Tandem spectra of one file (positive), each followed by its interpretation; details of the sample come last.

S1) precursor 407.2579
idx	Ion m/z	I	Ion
1	81.0701	113	C6H9+
2	95.0855	116	C7H11+
3	105.0699	80	C8H9+
4	107.0855	116	C8H11+
5	119.0855	146	C9H11+
6	133.1011	131
7	145.1011	145	C11H13+
8	147.1168	87	C11H15+
9	153.0546	999	C8H9O3+
10	157.1012	132	C12H13+
11	159.1168	117	C12H15+
12	167.0703	82	C9H11O3+
13	171.1168	102	C13H15+
14	173.1325	94	C13H17+
15	193.0859	245	C11H13O3+
16	199.1480	230	C15H19+
17	217.0860	187	C13H13O3+
18	407.2580	550	precursor
Ion formula probably C27H35O3+. RT = 6.1 min

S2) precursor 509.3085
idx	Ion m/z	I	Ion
1	69.0701	26	C5H9+
2	81.0701	36	C6H9+
3	95.0491	17	C6H7O+
4	95.0857	29	C7H11+
5	105.0337	29	C7H5O+
6	107.0855	16	C8H11+
7	113.0598	62	C6H9O2+
8	135.0417	228	C6H8NaO2+
9	159.1167	22	C12H15+
10	219.0643	25	C12H11O4+
11	255.1568	259	C12H24NaO4+
12	277.1408	67	C14H22NaO4+
13	309.1129	43
14	327.1245	39
15	337.1062	17
16	355.1169	23
17	397.2565	271	C20H38NaO6+
18	509.3086	999	precursor
Ion formula C26H46NaO8+; adduct and structure open. RT = 6.1 min

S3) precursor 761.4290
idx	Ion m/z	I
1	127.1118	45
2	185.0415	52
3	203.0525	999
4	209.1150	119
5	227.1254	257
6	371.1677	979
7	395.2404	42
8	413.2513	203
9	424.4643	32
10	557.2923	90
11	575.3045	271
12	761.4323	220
Not annotated. RT = 5.8 min

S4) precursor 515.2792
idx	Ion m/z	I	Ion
1	69.0702	57	C5H9+
2	81.0701	100	C6H9+
3	91.0544	52	C7H7+
4	93.0700	226	C7H9+
5	95.0492	65	C6H7O+
6	95.0858	55	C7H11+
7	105.0336	999	C7H5O+
8	105.0701	62	C8H9+
9	107.0856	232	C8H11+
10	109.1013	61	C8H13+
11	113.0597	68	C6H9O2+
12	123.1169	58	C9H15+
13	135.1167	100
14	231.0651	162	C13H11O4+
15	309.1122	628	C19H17O4+
16	363.1594	229	C23H23O4+
17	365.1746	53	C23H25O4+
18	515.2799	197	precursor
Ion formula C33H39O5+; adduct and structure open. RT = 6.0 min

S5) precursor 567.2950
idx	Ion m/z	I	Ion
1	67.0546	81	C5H7+
2	69.0702	270	C5H9+
3	81.0701	388	C6H9+
4	93.0701	87	C7H9+
5	95.0856	417	C7H11+
6	105.0335	80	C7H5O+
7	107.0856	102	C8H11+
8	109.1012	76	C8H13+
9	121.1013	83
10	123.1169	98	C9H15+
11	135.1168	111
12	137.0234	999	C7H5O3+
13	137.1324	199	C10H17+
14	199.0238	190	C8H7O6+
15	235.0600	184	C12H11O5+
16	253.0706	246	C12H13O6+
17	291.0504	210	C14H11O7+
18	345.0974	93	C18H17O7+
C33H43O8+; most likely C33H42O8 as [M+H]+. No structure assigned. RT = 5.9 min

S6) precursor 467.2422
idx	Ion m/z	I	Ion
1	69.0702	31
2	95.0856	32
3	105.0335	281	C7H5O+
4	177.0181	40
5	177.0545	35
6	195.0287	239	C9H7O5+
7	231.0652	156	C13H11O4+
8	249.0757	136	C13H13O5+
9	255.0651	422	C15H11O4+
10	309.1121	358	C19H17O4+
11	327.1226	999	C19H19O5+
12	449.2308	68
13	467.2466	78	precursor
Ion formula C28H35O6+; adduct and structure open. Class: Benzene and substituted derivatives. RT = 5.6 min

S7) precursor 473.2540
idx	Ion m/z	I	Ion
1	81.0700	620	C6H9+
2	93.0699	768	C7H9+
3	95.0855	907	C7H11+
4	105.0699	344	C8H9+
5	107.0855	864	C8H11+
6	109.1012	950	C8H13+
7	119.0855	594	C9H11+
8	121.1011	999
9	123.1168	373	C9H15+
10	133.1011	549
11	135.1167	703
12	147.1169	428	C11H15+
13	149.1325	482	C11H17+
14	155.0338	354	C7H7O4+
15	159.1169	383	C12H15+
16	161.1325	517	C12H17+
17	437.3427	359
18	455.3561	370
Ion formula C27H37O7+; adduct and structure open. Class: Prenol lipids. RT = 5.8 min

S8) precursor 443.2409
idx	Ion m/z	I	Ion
1	81.0701	179	C6H9+
2	93.0699	192	C7H9+
3	95.0856	297	C7H11+
4	105.0699	212	C8H9+
5	107.0856	164	C8H11+
6	109.1013	172	C8H13+
7	119.0855	147	C9H11+
8	121.1012	143
9	133.1012	147
10	135.1168	138
11	145.1012	205	C11H13+
12	147.1168	381	C11H15+
13	159.1171	190	C12H15+
14	171.1170	141	C13H15+
15	173.1324	174	C13H17+
16	283.2058	126	C20H27O+
17	341.2089	290	C20H30NaO3+
18	443.2385	999	precursor
C24H36NaO6+; most likely C24H36O6 as [M+Na]+. No structure assigned. RT = 6.0 min

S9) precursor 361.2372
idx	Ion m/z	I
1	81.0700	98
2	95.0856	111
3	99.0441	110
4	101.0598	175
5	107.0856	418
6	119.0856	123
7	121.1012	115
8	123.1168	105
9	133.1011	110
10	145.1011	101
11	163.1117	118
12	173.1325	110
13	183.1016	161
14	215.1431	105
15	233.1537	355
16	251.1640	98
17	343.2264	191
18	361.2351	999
No confident match or formula. RT = 5.7 min

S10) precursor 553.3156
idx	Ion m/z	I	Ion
1	69.0703	95	C5H9+
2	71.0495	230	C4H7O+
3	81.0701	138	C6H9+
4	93.0699	124	C7H9+
5	95.0855	182	C7H11+
6	105.0336	534	C7H5O+
7	107.0855	112	C8H11+
8	123.1168	127	C9H15+
9	135.1168	190
10	153.1274	600	C10H17O+
11	163.0391	223	C9H7O3+
12	195.0289	100	C9H7O5+
13	217.0862	144	C13H13O3+
14	231.0655	105	C13H11O4+
15	249.0764	79	C13H13O5+
16	255.0652	237	C15H11O4+
17	309.1122	263	C19H17O4+
18	327.1228	999	C19H19O5+
Ion formula probably C33H45O7+. RT = 5.6 min

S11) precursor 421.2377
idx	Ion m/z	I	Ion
1	69.0702	429	C5H9+
2	81.0701	421	C6H9+
3	93.0700	316	C7H9+
4	95.0856	883	C7H11+
5	105.0336	999	C7H5O+
6	107.0856	419	C8H11+
7	109.1013	556	C8H13+
8	119.0856	372	C9H11+
9	121.1012	457
10	133.1012	351
11	135.1168	358
12	145.1012	361	C11H13+
13	153.0547	990	C8H9O3+
14	159.1170	458	C12H15+
15	173.1325	352	C13H17+
16	199.1483	334	C15H19+
17	403.2269	455	C27H31O3+ loss of H2O
18	421.2379	663	precursor
Ion formula C27H33O4+; adduct and structure open. RT = 6.1 min

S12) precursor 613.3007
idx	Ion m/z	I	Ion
1	98.9843	64
2	105.0335	243	C7H5O+
3	135.1168	43
4	177.0182	77	C9H5O4+
5	195.0288	462	C9H7O5+
6	243.0656	109	C14H11O4+
7	255.0652	999	C15H11O4+
8	273.1498	44
9	295.0970	49	C18H15O4+
10	297.1112	42	C18H17O4+
11	309.1122	222	C19H17O4+
12	311.1276	776	C19H19O4+
13	321.1124	50	C20H17O4+
14	359.1633	74	C24H23O3+
15	365.1746	170	C23H25O4+
16	377.1748	617	C24H25O4+
17	395.1856	123	C24H27O5+
18	433.2367	360	C28H33O4+
C34H45O10+; most likely C34H44O10 as [M+H]+. No structure assigned. Class: Benzene and substituted derivatives. RT = 5.8 min

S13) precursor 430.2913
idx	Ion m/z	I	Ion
1	72.0811	445	C4H10N+
2	86.0965	443	C5H12N+
3	154.1227	86	C9H16NO+
4	168.1384	90	C10H18NO+
5	172.1332	958	C9H18NO2+
6	186.1488	999	C10H20NO2+
7	200.1281	424	C10H18NO3+
8	214.1438	343	C11H20NO3+
9	300.1806	168	C15H26NO5+
10	314.1961	144	C16H28NO5+
11	385.2698	393	C20H37N2O5+ loss of CH3NO
12	413.2652	38
C21H40N3O6+; most likely C21H36N2O6 as [M+NH4]+. No structure assigned. Class: Peptidomimetics. RT = 5.6 min.
Candidates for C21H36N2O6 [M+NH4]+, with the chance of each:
- CCC(C)C1NC(=O)C(C(C)C)OC(=O)C(C(C)C)NC(=O)C(C(C)C)OC1=O (in silico), p=12%
- CC(C)CC1NC(=O)C(C(C)C)OC(=O)C(C(C)C)NC(=O)C(C(C)C)OC1=O (in silico), p=6%
- not listed, p=82%

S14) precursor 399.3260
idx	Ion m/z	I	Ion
1	81.0701	573	C6H9+
2	93.0699	427	C7H9+
3	95.0856	999	C7H11+
4	107.0855	801	C8H11+
5	109.1012	639	C8H13+
6	119.0856	515	C9H11+
7	121.1012	732
8	123.1169	352	C9H15+
9	133.1012	567
10	135.1168	645
11	147.1169	490	C11H15+
12	149.1326	479	C11H17+
13	159.1169	403	C12H15+
14	161.1325	546	C12H17+
15	175.1481	370	C13H19+
16	189.1638	391	C14H21+
17	297.2579	406
18	399.3292	734	precursor
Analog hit: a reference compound | CC(=CCCC(C)C1CCC2(C)C3=CCC4C(C)(C)C(=O)CCC4(C)C3CCC12C)C(=O)O | [M+H]+ | delta -56.0262 | -C3H4O. 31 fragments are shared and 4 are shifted. Ion C27H43O2+, neutral C27H42O2. The formula is firmer than the structure. RT = 5.7 min

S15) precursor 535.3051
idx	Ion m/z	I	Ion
1	69.0703	79	C5H9+
2	81.0700	54	C6H9+
3	93.0700	129	C7H9+
4	95.0856	416	C7H11+
5	105.0335	495	C7H5O+
6	107.0856	141	C8H11+
7	135.1168	147
8	195.0288	115	C9H7O5+
9	205.0859	64	C12H13O3+
10	217.0860	155	C13H13O3+
11	231.0655	121	C13H11O4+
12	235.0961	77	C13H15O4+
13	249.0759	86	C13H13O5+
14	255.0652	346	C15H11O4+
15	309.1122	358	C19H17O4+
16	327.1227	999	C19H19O5+
17	449.2323	151	C28H33O5+ loss of C5H10O
18	467.2421	74	C28H35O6+ loss of C5H8
Ion formula probably C33H43O6+. RT = 6.1 min

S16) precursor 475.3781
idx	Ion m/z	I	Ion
1	81.0700	645	C6H9+
2	93.0699	606	C7H9+
3	95.0855	999	C7H11+
4	101.0597	645	C5H9O2+
5	107.0855	672	C8H11+
6	109.1012	911	C8H13+
7	119.0856	516	C9H11+
8	121.1012	913
9	123.1168	364	C9H15+
10	133.1011	545
11	135.1168	581
12	147.1168	606	C11H15+
13	149.1325	561	C11H17+
14	161.1324	499	C12H17+
15	167.0704	416
16	175.1482	377	C13H19+
17	185.0443	550
18	189.1637	473	C14H21+
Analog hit: 22-Hydoxy-2-hopen-1-one | CC(C)(O)C1CCC2(C)C1CCC1(C)C2CCC2C3(C)C(=O)C=CC(C)(C)C3CCC21C | [M+H]+ | delta +34.0055 | +H2O2. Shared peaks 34, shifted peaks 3. That gives C30H50O4 ([M+H]+). Most simply two hydroxyls across a double bond, position undetermined. The formula is firmer than the structure. RT = 6.1 min

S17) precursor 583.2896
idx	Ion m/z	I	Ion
1	69.0702	219	C5H9+
2	81.0701	103	C6H9+
3	93.0700	65	C7H9+
4	95.0855	165	C7H11+
5	107.0854	83	C8H11+
6	109.1011	64	C8H13+
7	119.0854	68	C9H11+
8	121.1013	78
9	123.0805	78	C8H11O+
10	135.1169	58
11	137.0233	999	C7H5O3+
12	137.0959	100	C9H13O+
13	179.0334	69	C9H7O4+
14	293.0639	99
15	447.2749	76	C26H39O6+
16	473.2536	125	C27H37O7+
17	491.2646	109	C27H39O8+ loss of C6H4O
18	583.2881	375	precursor
Ion formula probably C33H43O9+. RT = 5.8 min

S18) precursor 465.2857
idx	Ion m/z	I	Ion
1	81.0701	485	C6H9+
2	95.0855	469	C7H11+
3	97.1013	449	C7H13+
4	107.0856	291	C8H11+
5	109.1012	542	C8H13+
6	113.0961	255	C7H13O+
7	121.1011	343
8	123.1167	406	C9H15+
9	125.0234	300	C6H5O3+
10	133.1012	275
11	135.1167	470
12	139.1117	297	C9H15O+
13	149.1324	269	C11H17+
14	185.0444	999	C8H9O5+
15	189.1637	301	C14H21+
16	307.1537	307	C17H23O5+
17	315.2295	589
18	341.1213	264
Ion formula C26H41O7+; adduct and structure open. RT = 5.6 min

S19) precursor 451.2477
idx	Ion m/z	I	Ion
1	105.0335	117	C7H5O+
2	177.0181	183	C9H5O4+
3	195.0287	540	C9H7O5+
4	233.0810	43	C13H13O4+
5	243.0652	49	C14H11O4+
6	255.0652	999	C15H11O4+
7	309.1123	55	C19H17O4+
8	311.1277	744	C19H19O4+
9	377.1748	126	C24H25O4+ loss of C4H10O
10	395.1856	52	C24H27O5+ loss of C4H8
11	433.2371	32
Ion formula C28H35O5+; adduct and structure open. Class: Benzene and substituted derivatives. RT = 5.6 min

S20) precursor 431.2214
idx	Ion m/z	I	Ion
1	69.0703	59	C5H9+
2	81.0700	69	C6H9+
3	93.0699	57	C7H9+
4	105.0335	716	C7H5O+
5	107.0855	87	C8H11+
6	109.1012	58	C8H13+
7	135.0802	58	C9H11O+
8	135.1167	66
9	189.0182	57
10	231.0652	491	C13H11O4+
11	249.0758	177
12	285.1125	60	C17H17O4+
13	297.1123	72	C18H17O4+
14	309.1121	999	C19H17O4+
15	349.1429	72	C22H21O4+ loss of C6H10
16	363.1591	360	C23H23O4+ loss of C5H8
17	375.1594	94	C24H23O4+ loss of C4H8
18	431.2223	432	precursor
Ion formula C28H31O4+; adduct and structure open. Class: Benzene and substituted derivatives. RT = 5.7 min

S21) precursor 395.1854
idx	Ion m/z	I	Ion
1	81.0701	76	C6H9+
2	95.0857	65	C7H11+
3	105.0335	611	C7H5O+
4	107.0855	72	C8H11+
5	123.1168	84	C9H15+
6	153.0547	126	C8H9O3+
7	169.0133	75	C7H5O5+
8	177.0183	111	C9H5O4+
9	195.0288	999	C9H7O5+
10	217.0861	161	C13H13O3+
11	229.0497	78	C13H9O4+
12	245.1515	147
13	255.0653	818	C15H11O4+
14	321.1124	77	C20H17O4+ loss of C4H10O
15	339.1958	144	C22H27O3+ loss of C2O2
16	359.1642	83	C24H23O3+ loss of 2 H2O
17	377.1752	155	C24H25O4+ loss of H2O
18	395.1848	77	precursor
Ion formula C24H27O5+; adduct and structure open. RT = 5.6 min

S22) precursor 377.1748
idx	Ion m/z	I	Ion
1	81.0700	34
2	105.0335	999	C7H5O+
3	149.1325	44	C11H17+
4	169.0132	124
5	177.0181	72	C9H5O4+
6	195.0288	405
7	213.1271	37
8	219.1022	56	C13H15O3+
9	229.0497	84	C13H9O4+
10	231.1380	57	C15H19O2+
11	243.0653	55	C14H11O4+
12	255.0653	280	C15H11O4+
13	295.0964	70	C18H15O4+ loss of C6H10
14	299.1283	33
15	313.1588	62	C23H21O+ loss of CH2O2 + H2O
16	321.1122	93	C20H17O4+ loss of C4H8
17	359.1646	58	C24H23O3+ loss of H2O
18	377.1754	248	precursor
Ion formula C24H25O4+; adduct and structure open. RT = 5.7 min

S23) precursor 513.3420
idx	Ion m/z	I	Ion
1	55.0184	59	C3H3O+
2	67.0546	91	C5H7+
3	71.0495	274	C4H7O+
4	81.0701	114	C6H9+
5	95.0492	184	C6H7O+
6	95.0855	89	C7H11+
7	97.1012	64	C7H13+
8	107.0855	64	C8H11+
9	113.0597	999	C6H9O2+
10	121.1012	80
11	125.0961	355	C8H13O+
12	143.1066	225	C8H15O2+
13	163.1481	153	C12H19+
14	187.1482	107	C14H19+
15	205.1590	73	C14H21O+
16	223.0216	67
17	223.1693	78	C14H23O2+
18	255.1590	492	C14H23O4+
Ion formula C28H49O8+; adduct and structure open. RT = 5.8 min

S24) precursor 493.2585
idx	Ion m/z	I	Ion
1	69.0703	103	C5H9+
2	81.0701	85	C6H9+
3	91.0544	104	C7H7+
4	93.0700	626	C7H9+
5	95.0855	150	C7H11+
6	105.0336	845	C7H5O+
7	107.0856	885	C8H11+
8	135.1169	547
9	195.0291	111	C9H7O5+
10	207.0289	155	C10H7O5+
11	225.0391	89	C10H9O6+
12	255.0654	154	C15H11O4+
13	267.0654	85	C16H11O4+
14	285.0759	999	C16H13O5+
15	311.1276	91	C19H19O4+
16	341.1379	92	C20H21O5+
17	475.2479	138	C30H35O5+ loss of H2O
18	493.2584	105	precursor
Ion formula C30H37O6+; adduct and structure open. RT = 6.0 min

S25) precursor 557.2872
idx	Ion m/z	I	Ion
1	266.0545	43
2	277.0476	178	C15H10NaO4+
3	289.0480	48	C16H10NaO4+
4	317.0794	40	C18H14NaO4+
5	331.0950	107	C19H16NaO4+
6	332.1013	60
7	333.1099	999	C19H18NaO4+
8	334.1182	57
9	349.1048	244	C19H18NaO5+
10	387.1570	57	C23H24NaO4+
11	417.1669	142	C24H26NaO5+
12	429.1657	94
13	472.2218	69
14	557.2878	315	precursor
C33H42NaO6+; most likely C33H42O6 as [M+Na]+. No structure assigned. RT = 5.7 min.
Candidates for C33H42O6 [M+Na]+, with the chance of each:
- C=C(C)C1CCC(C)(O)C1CC1=C(O)C(CC=C(C)C)(CC=C(C)CO)C(=O)C(C(=O)c2ccccc2)=C1O (in silico), p=6%
- C=C(C)C1CCC(C)(O)C1CC1=C2OC(C(C)(C)O)CC2(CC=C(C)C)C(=O)C(=C(O)c2ccccc2)C1=O, p=4%
- not listed, p=90%

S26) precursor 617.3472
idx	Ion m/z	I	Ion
1	69.0702	125	C5H9+
2	81.0700	182	C6H9+
3	91.0543	110	C7H7+
4	93.0700	540	C7H9+
5	95.0856	207	C7H11+
6	107.0856	678	C8H11+
7	109.1014	152	C8H13+
8	121.1010	114
9	123.1168	112	C9H15+
10	135.1168	495
11	137.0234	999	C7H5O3+
12	195.0290	170	C9H7O5+
13	231.0654	103	C13H11O4+
14	233.0809	114	C13H13O4+
15	287.0546	131	C15H11O6+
16	341.1021	108	C19H17O6+
17	343.1185	146	C19H19O6+
18	409.1664	155
Ion formula C38H49O7+; adduct and structure open. RT = 6.1 min

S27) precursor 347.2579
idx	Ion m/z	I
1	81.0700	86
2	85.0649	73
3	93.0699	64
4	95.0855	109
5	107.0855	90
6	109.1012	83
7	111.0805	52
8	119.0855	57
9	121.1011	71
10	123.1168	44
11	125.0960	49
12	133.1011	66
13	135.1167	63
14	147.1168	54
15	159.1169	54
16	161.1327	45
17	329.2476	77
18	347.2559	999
Unknown. RT = 5.6 min

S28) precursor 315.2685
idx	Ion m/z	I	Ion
1	81.0701	304	C6H9+
2	85.0649	325
3	93.0699	189	C7H9+
4	95.0856	439	C7H11+
5	107.0855	267	C8H11+
6	109.1012	313	C8H13+
7	119.0855	202	C9H11+
8	121.1012	282
9	135.1168	181
10	145.1012	228	C11H13+
11	147.1168	197	C11H15+
12	159.1169	317	C12H15+
13	161.1326	192	C12H17+
14	173.1325	209	C13H17+
15	201.1638	208	C15H21+
16	215.1796	279	C16H23+
17	297.2573	203	C22H33+ loss of H2O
18	315.2681	999	precursor
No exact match. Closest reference: 24-oxocholesterol (LMST01010133), CC(C)C(=O)CCC(C)C1CCC2C3CC=C4CC(O)CCC4(C)C3CCC12C ([M+H-H2O]+ 383.3308), shifted by -68.0626 (-C5H8). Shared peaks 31, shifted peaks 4. Ion formula C22H35O+. Treat the relationship as a lead only. RT = 5.6 min

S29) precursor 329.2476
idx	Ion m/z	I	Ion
1	81.0701	267	C6H9+
2	93.0699	210	C7H9+
3	95.0855	341	C7H11+
4	105.0699	178	C8H9+
5	107.0855	286	C8H11+
6	109.1012	242	C8H13+
7	119.0855	225	C9H11+
8	121.1012	260
9	133.1012	225
10	135.1167	199
11	145.1012	189	C11H13+
12	147.1168	277	C11H15+
13	159.1169	269	C12H15+
14	161.1325	315	C12H17+
15	173.1325	187	C13H17+
16	269.2263	162	C20H29+ loss of C2H4O2
17	311.2367	172	C22H31O+ loss of H2O
18	329.2474	999	precursor
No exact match. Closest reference: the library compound, CC(C=O)=CCCC(C)C1CCC(C)C12CC=C(C)C(O)C2 ([M+H-H2O]+ 287.2369), shifted by +42.0106 (+C2H2O). 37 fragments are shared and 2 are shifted. That gives C22H33O2+. Probably an acetyl group added; the site is not known. The formula is firmer than the structure. RT = 6.1 min

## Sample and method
Source given for the study: environmental samples
MS platform: Q Exactive
Study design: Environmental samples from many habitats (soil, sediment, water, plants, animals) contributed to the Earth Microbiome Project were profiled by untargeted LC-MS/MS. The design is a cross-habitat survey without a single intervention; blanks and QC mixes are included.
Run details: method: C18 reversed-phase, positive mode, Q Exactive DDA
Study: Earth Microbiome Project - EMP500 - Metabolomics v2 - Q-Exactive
